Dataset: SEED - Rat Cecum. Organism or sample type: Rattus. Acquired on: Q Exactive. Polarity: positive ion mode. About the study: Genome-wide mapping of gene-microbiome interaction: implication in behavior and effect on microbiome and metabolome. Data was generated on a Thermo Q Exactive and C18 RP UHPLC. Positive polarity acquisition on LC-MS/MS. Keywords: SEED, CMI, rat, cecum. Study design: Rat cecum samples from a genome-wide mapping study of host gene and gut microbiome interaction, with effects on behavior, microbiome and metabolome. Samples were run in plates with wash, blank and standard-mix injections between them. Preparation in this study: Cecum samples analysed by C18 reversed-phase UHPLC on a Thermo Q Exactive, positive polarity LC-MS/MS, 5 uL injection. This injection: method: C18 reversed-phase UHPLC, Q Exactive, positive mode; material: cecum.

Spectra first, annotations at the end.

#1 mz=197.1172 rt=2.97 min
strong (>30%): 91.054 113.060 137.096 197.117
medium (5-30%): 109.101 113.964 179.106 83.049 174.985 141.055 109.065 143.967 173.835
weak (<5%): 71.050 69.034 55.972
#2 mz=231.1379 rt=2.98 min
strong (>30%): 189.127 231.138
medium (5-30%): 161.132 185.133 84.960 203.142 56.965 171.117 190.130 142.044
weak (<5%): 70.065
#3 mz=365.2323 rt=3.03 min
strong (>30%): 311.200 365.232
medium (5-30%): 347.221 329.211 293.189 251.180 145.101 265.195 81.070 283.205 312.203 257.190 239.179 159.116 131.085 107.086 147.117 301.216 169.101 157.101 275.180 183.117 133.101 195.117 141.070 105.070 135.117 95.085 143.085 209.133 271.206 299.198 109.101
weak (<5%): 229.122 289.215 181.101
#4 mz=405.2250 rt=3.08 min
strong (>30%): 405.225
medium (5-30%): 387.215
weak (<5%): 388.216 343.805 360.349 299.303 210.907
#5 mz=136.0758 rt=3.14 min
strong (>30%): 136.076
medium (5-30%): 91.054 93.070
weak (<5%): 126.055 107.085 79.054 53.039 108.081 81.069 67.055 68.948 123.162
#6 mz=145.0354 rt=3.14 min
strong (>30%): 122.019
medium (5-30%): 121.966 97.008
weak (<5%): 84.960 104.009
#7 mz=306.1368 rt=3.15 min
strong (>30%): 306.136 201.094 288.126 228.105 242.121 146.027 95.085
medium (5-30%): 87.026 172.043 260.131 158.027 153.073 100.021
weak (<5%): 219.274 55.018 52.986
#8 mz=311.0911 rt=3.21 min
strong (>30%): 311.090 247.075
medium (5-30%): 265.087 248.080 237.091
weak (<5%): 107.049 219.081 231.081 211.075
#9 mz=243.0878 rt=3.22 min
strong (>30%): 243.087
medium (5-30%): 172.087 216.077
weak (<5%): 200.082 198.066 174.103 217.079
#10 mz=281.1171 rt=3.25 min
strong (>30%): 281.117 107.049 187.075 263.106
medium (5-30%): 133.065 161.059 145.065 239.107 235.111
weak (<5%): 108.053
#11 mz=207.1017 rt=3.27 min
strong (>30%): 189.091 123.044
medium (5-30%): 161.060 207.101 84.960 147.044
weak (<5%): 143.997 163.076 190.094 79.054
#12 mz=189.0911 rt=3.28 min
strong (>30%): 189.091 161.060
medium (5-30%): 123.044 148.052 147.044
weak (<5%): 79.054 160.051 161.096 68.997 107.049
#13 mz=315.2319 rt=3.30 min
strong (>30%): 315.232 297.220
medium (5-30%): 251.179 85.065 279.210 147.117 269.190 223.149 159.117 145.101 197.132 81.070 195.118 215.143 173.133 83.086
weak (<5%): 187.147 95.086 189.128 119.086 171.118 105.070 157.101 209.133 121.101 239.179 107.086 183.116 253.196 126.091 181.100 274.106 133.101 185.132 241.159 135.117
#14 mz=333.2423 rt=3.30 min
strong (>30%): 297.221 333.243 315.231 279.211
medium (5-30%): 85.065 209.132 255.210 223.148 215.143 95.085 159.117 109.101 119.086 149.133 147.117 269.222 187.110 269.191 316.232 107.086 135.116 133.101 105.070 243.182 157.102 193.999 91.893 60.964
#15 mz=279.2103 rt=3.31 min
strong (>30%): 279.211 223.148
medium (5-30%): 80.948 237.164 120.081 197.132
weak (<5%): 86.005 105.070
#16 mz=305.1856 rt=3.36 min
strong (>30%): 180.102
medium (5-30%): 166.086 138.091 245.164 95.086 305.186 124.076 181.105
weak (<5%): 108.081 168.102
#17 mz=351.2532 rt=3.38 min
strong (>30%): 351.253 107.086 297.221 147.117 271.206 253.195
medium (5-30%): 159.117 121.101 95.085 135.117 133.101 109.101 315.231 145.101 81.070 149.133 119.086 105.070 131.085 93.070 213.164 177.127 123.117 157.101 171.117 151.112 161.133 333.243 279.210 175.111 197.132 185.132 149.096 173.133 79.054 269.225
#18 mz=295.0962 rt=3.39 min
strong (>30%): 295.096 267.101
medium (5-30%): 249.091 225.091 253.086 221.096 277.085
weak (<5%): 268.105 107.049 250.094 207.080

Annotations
1 (197.1172): Ion formula C11H17O3+; adduct and structure open.
Assigned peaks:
69.034 = C4H5O+
71.050 = C4H7O+
83.049 = C5H7O+
91.054 = C7H7+
109.065 = C7H9O+ (loss of C4H8O2)
109.101 = C8H13+ (loss of C3H4O3)
113.060 = C6H9O2+ (loss of C5H8O)
137.096 = C9H13O+ (loss of C2H4O2)
141.055 = C7H9O3+ (loss of C4H8)
179.106 = C11H15O2+ (loss of H2O)
197.117 = C11H17O3+ (precursor)
2 (231.1379): Ion formula C15H19O2+; adduct and structure open. Confidence 1.00.
Assigned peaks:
161.132 = C12H17+ (loss of C3H2O2)
171.117 = C13H15+ (loss of C2H4O2)
185.133 = C14H17+ (loss of CH2O2)
189.127 = C13H17O+ (loss of C2H2O)
203.142 = C14H19O+ (loss of CO)
231.138 = C15H19O2+ (precursor)
3 (365.2323): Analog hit: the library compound | CC(CCC(=O)O)C1CCC2C3C(=O)C(O)C4CC(O)CCC4(C)C3CCC12C | [M+H]+ | delta -42.0470 | -C3H6. That gives C21H32O5 ([M+H]+). The link is tentative.
Assigned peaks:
81.070 = C6H9+
95.085 = C7H11+
105.070 = C8H9+
107.086 = C8H11+
109.101 = C8H13+
131.085 = C10H11+
133.101 = C10H13+
135.117 = C10H15+
141.070 = C11H9+
143.085 = C11H11+
145.101 = C11H13+
147.117 = C11H15+
157.101 = C12H13+
159.116 = C12H15+
169.101 = C13H13+
183.117 = C14H15+
239.179 = C18H23+
251.180 = C19H23+
265.195 = C20H25+
275.180 = C21H23+ (loss of H10O5)
293.189 = C21H25O+ (loss of H8O4)
301.216 = C20H29O2+ (loss of CH2O2 + H2O)
311.200 = C21H27O2+ (loss of 3 H2O)
329.211 = C21H29O3+ (loss of 2 H2O)
347.221 = C21H31O4+ (loss of H2O)
365.232 = C21H33O5+ (precursor)
4 (405.2250): Ion formula C21H34NaO6+; adduct and structure open.
Possible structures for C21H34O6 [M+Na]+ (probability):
0.16 Bicycloalternarene B, CC(=CCCC(C)(O)C1CC2=C(CCC(O)C2=O)O1)CCC(O)C(C)(C)O
0.08 Bicycloalternarene A, CC(C)=CCCC(C)(O)C(O)CCC(C)(O)C1CC2=C(CCC(O)C2=O)O1
0.05 Stemphyloxin I, CCC(CO)C1C(C)(O)C(=O)C2CC(C)(O)CC(C)C2C1(C)C(=O)C=CO
0.71 not listed
Assigned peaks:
387.215 = C21H32NaO5+ (loss of H2O)
405.225 = C21H34NaO6+ (precursor)
5 (136.0758): Ion formula C8H10NO+; adduct and structure open.
Assigned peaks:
53.039 = C4H5+ (loss of C4H5NO)
67.055 = C5H7+ (loss of C3H3NO)
79.054 = C6H7+ (loss of C2H3NO)
81.069 = C6H9+ (loss of C2HNO)
91.054 = C7H7+ (loss of CH3NO)
93.070 = C7H9+ (loss of HNCO)
108.081 = C7H10N+ (loss of CO)
136.076 = C8H10NO+ (precursor)
6 (145.0354): Not annotated.
7 (306.1368): Likely formula C13H23NO5S ([M+H]+, ion C13H24NO5S+). Likely class: Carboxylic acids and derivatives. Confidence 0.99.
Assigned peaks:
55.018 = C3H3O+
87.026 = C4H7S+
95.085 = C7H11+
100.021 = C4H6NS+
146.027 = C5H8NO2S+
153.073 = C9H13S+
158.027 = C6H8NO2S+
172.043 = C7H10NO2S+
201.094 = C10H17O2S+
228.105 = C11H18NO2S+ (loss of C2H6O3)
242.121 = C12H20NO2S+ (loss of CH2O2 + H2O)
260.131 = C12H22NO3S+ (loss of CH2O2)
288.126 = C13H22NO4S+ (loss of H2O)
306.136 = C13H24NO5S+ (precursor)
8 (311.0911): Likely formula C18H14O5 ([M+H]+, ion C18H15O5+).
Assigned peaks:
107.049 = C7H7O+
219.081 = C16H11O+ (loss of C2H4O4)
237.091 = C16H13O2+ (loss of C2H2O3)
247.075 = C17H11O2+ (loss of CH2O2 + H2O)
265.087 = C17H13O3+ (loss of CH2O2)
311.090 = C18H15O5+ (precursor)
9 (243.0878): C12H10N4O2, seen as [M+H]+; assigned to lumichrome, Cc1cc2nc3[nH]c(=O)[nH]c(=O)c3nc2cc1C. Likely class: Pteridines and derivatives.
Possible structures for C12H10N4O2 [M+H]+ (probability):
0.95 lumichrome, Cc1cc2nc3[nH]c(=O)[nH]c(=O)c3nc2cc1C
0.05 not listed
Assigned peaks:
172.087 = C10H10N3+ (loss of C2HNO2)
198.066 = C11H8N3O+ (loss of CH3NO)
200.082 = C11H10N3O+ (loss of HNCO)
216.077 = C11H10N3O2+ (loss of HCN)
243.087 = C12H11N4O2+ (precursor)
10 (281.1171): Ion formula C18H17O3+; adduct and structure open. Confidence 1.00.
Assigned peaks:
107.049 = C7H7O+
133.065 = C9H9O+
145.065 = C10H9O+
161.059 = C10H9O2+
187.075 = C12H11O2+ (loss of C6H6O)
235.111 = C17H15O+ (loss of CH2O2)
239.107 = C16H15O2+ (loss of C2H2O)
263.106 = C18H15O2+ (loss of H2O)
281.117 = C18H17O3+ (precursor)
11 (207.1017): Ion formula C12H15O3+; adduct and structure open. Confidence 1.00.
Assigned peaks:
123.044 = C7H7O2+ (loss of C5H8O)
147.044 = C9H7O2+ (loss of C3H8O)
161.060 = C10H9O2+ (loss of C2H6O)
189.091 = C12H13O2+ (loss of H2O)
207.101 = C12H15O3+ (precursor)
12 (189.0911): Ion formula C12H13O2+; adduct and structure open.
Assigned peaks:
68.997 = C3HO2+
79.054 = C6H7+
107.049 = C7H7O+ (loss of C5H6O)
123.044 = C7H7O2+ (loss of C5H6)
147.044 = C9H7O2+ (loss of C3H6)
148.052 = C9H8O2+•
161.060 = C10H9O2+ (loss of C2H4)
161.096 = C11H13O+ (loss of CO)
189.091 = C12H13O2+ (precursor)
13 (315.2319): Ion formula C21H31O2+; adduct and structure open. Likely class: Steroids and steroid derivatives.
Assigned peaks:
81.070 = C6H9+
83.086 = C6H11+
85.065 = C5H9O+
95.086 = C7H11+
105.070 = C8H9+
107.086 = C8H11+
119.086 = C9H11+
121.101 = C9H13+
133.101 = C10H13+
135.117 = C10H15+
145.101 = C11H13+
147.117 = C11H15+
157.101 = C12H13+
159.117 = C12H15+
171.118 = C13H15+
173.133 = C13H17+
183.116 = C14H15+
185.132 = C14H17+
187.147 = C14H19+
189.128 = C13H17O+
197.132 = C15H17+
215.143 = C15H19O+
239.179 = C18H23+ (loss of C3H8O2)
241.159 = C17H21O+ (loss of C4H10O)
251.179 = C19H23+ (loss of C2H8O2)
253.196 = C19H25+ (loss of C2H6O2)
269.190 = C19H25O+ (loss of C2H6O)
279.210 = C21H27+ (loss of 2 H2O)
297.220 = C21H29O+ (loss of H2O)
315.232 = C21H31O2+ (precursor)
14 (333.2423): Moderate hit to Alfaxalone, CC(=O)C1CCC2C3CCC4CC(O)CCC4(C)C3C(=O)CC12C; C21H32O3 as [M+H]+. The formula is firmer than the structure. Compound class: Lipids and lipid-like molecules / Steroids and steroid derivatives.
Assigned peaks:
85.065 = C5H9O+
95.085 = C7H11+
105.070 = C8H9+
107.086 = C8H11+
109.101 = C8H13+
119.086 = C9H11+
133.101 = C10H13+
135.116 = C10H15+
147.117 = C11H15+
149.133 = C11H17+
157.102 = C12H13+
159.117 = C12H15+
215.143 = C15H19O+
255.210 = C19H27+ (loss of C2H6O3)
279.211 = C21H27+ (loss of 3 H2O)
297.221 = C21H29O+ (loss of 2 H2O)
315.231 = C21H31O2+ (loss of H2O)
333.243 = C21H33O3+ (precursor)
15 (279.2103): Ion formula C21H27+; adduct and structure open. Another ion of the same compound would help confirm this. Confidence 0.94.
Assigned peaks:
105.070 = C8H9+
197.132 = C15H17+ (loss of C6H10)
223.148 = C17H19+ (loss of C4H8)
237.164 = C18H21+ (loss of C3H6)
279.211 = C21H27+ (precursor)
16 (305.1856): Ion formula C17H25N2O3+; adduct and structure open.
Assigned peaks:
95.086 = C7H11+
108.081 = C7H10N+
124.076 = C7H10NO+
138.091 = C8H12NO+
166.086 = C9H12NO2+
180.102 = C10H14NO2+
245.164 = C15H21N2O+ (loss of C2H4O2)
305.186 = C17H25N2O3+ (precursor)
17 (351.2532): Likely formula C21H34O4 ([M+H]+, ion C21H35O4+). Likely class: Steroids and steroid derivatives. Confidence 0.93.
Possible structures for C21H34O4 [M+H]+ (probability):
0.30 3alpha,20alpha,21-Trihydroxy-5beta-pregnane-11-one, CC12CC(=O)C3C(CCC4CC(O)CCC43C)C1CCC2C(O)CO
0.07 Pregnanetriolone, CC(O)C1(O)CCC2C3CCC4CC(O)CCC4(C)C3C(=O)CC21C
0.63 not listed
Assigned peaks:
79.054 = C6H7+
81.070 = C6H9+
93.070 = C7H9+
95.085 = C7H11+
105.070 = C8H9+
107.086 = C8H11+
109.101 = C8H13+
119.086 = C9H11+
121.101 = C9H13+
123.117 = C9H15+
131.085 = C10H11+
133.101 = C10H13+
135.117 = C10H15+
145.101 = C11H13+
147.117 = C11H15+
149.096 = C10H13O+
149.133 = C11H17+
151.112 = C10H15O+
157.101 = C12H13+
159.117 = C12H15+
161.133 = C12H17+
171.117 = C13H15+
173.133 = C13H17+
175.111 = C12H15O+
177.127 = C12H17O+
185.132 = C14H17+
253.195 = C19H25+ (loss of C2H10O4)
269.225 = C20H29+ (loss of CH6O4)
271.206 = C19H27O+ (loss of C2H8O3)
279.210 = C21H27+ (loss of H8O4)
297.221 = C21H29O+ (loss of 3 H2O)
315.231 = C21H31O2+ (loss of 2 H2O)
333.243 = C21H33O3+ (loss of H2O)
351.253 = C21H35O4+ (precursor)
18 (295.0962): Ion formula C18H15O4+; adduct and structure open.
Assigned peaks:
107.049 = C7H7O+
221.096 = C16H13O+ (loss of C2H2O3)
225.091 = C15H13O2+ (loss of C3H2O2)
249.091 = C17H13O2+ (loss of CH2O2)
253.086 = C16H13O3+ (loss of C2H2O)
267.101 = C17H15O3+ (loss of CO)
277.085 = C18H13O3+ (loss of H2O)
295.096 = C18H15O4+ (precursor)
